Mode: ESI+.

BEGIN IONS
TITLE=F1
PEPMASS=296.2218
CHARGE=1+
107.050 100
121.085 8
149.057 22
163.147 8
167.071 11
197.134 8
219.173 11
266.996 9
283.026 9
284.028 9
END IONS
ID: Composition C17H30NO3+; not identified further. Estimated probability 0.98. RT 5.7 min.

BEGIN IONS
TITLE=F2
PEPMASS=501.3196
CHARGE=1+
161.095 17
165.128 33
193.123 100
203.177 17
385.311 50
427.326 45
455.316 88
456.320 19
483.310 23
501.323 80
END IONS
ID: Peaks explained: 483.310 C30H43O5+, 455.316 C29H43O4+, 385.311 C26H41O2+, 193.123 C12H17O2+, 165.128 C11H17O+. C30H45O6+; most likely C30H44O6 as [M+H]+. No structure assigned. Estimated probability 0.93. RT 5.8 min.

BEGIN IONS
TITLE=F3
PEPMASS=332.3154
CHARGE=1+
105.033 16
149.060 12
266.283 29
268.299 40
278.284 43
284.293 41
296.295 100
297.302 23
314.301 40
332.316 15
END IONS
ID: Composition C19H42NO3+; not identified further. Estimated probability 0.96. RT 5.8 min.

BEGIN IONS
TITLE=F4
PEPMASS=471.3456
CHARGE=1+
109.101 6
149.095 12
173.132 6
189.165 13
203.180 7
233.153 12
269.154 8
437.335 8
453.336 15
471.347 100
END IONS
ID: Composition C30H47O4+; not identified further. Estimated probability 1.00. RT 5.9 min.

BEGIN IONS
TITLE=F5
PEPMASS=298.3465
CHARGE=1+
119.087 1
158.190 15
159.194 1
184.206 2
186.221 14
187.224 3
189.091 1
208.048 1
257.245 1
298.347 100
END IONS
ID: Composition C20H44N+; not identified further. Class: Organonitrogen compounds. Estimated probability 0.95. RT 6.3 min.

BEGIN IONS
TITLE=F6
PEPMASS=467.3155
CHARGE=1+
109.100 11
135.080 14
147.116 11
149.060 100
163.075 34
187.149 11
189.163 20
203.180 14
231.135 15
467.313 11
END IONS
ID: Peaks explained: 203.180 C15H23+, 189.163 C14H21+, 163.075 C10H11O2+, 149.060 C9H9O2+, 135.080 C9H11O+, 109.100 C8H13+. Composition C30H43O4+; not identified further. Estimated probability 0.99. RT 6.5 min.

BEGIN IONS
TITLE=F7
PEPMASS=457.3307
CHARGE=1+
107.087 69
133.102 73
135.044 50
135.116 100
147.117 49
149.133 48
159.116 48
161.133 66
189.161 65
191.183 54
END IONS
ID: Main product ions: 161.133 C12H17+, 135.116 C10H15+, 135.044 C8H7O2+, 133.102 C10H13+. Composition C29H45O4+; not identified further. Estimated probability 0.98. RT 7.1 min.

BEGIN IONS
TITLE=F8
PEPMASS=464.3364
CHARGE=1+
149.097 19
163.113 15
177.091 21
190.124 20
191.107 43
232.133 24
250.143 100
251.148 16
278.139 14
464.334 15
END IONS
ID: Composition C27H46NO5+; not identified further. Estimated probability 0.92. RT 7.9 min.

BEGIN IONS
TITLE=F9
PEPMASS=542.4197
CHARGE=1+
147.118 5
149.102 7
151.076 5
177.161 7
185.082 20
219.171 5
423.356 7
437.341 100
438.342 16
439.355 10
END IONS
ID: Composition C34H56NO4+; not identified further. Estimated probability 0.94. RT 8.1 min.

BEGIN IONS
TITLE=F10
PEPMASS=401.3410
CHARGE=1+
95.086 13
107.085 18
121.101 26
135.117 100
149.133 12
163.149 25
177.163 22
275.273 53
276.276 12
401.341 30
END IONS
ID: Composition C27H45O2+; not identified further. Estimated probability 0.99. RT 8.5 min.

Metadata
Species: Atta texana
Mass spectrometer: maXis
Study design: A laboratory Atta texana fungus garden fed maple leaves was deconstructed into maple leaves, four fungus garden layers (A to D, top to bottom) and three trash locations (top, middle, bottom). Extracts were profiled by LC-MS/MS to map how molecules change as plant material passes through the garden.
Run details: setting: fungus garden layer C; extract: dichloromethane-methanol (2:1); method: C18 reversed phase LC, maXis Q-TOF, ESI positive; material: fungus garden
Project: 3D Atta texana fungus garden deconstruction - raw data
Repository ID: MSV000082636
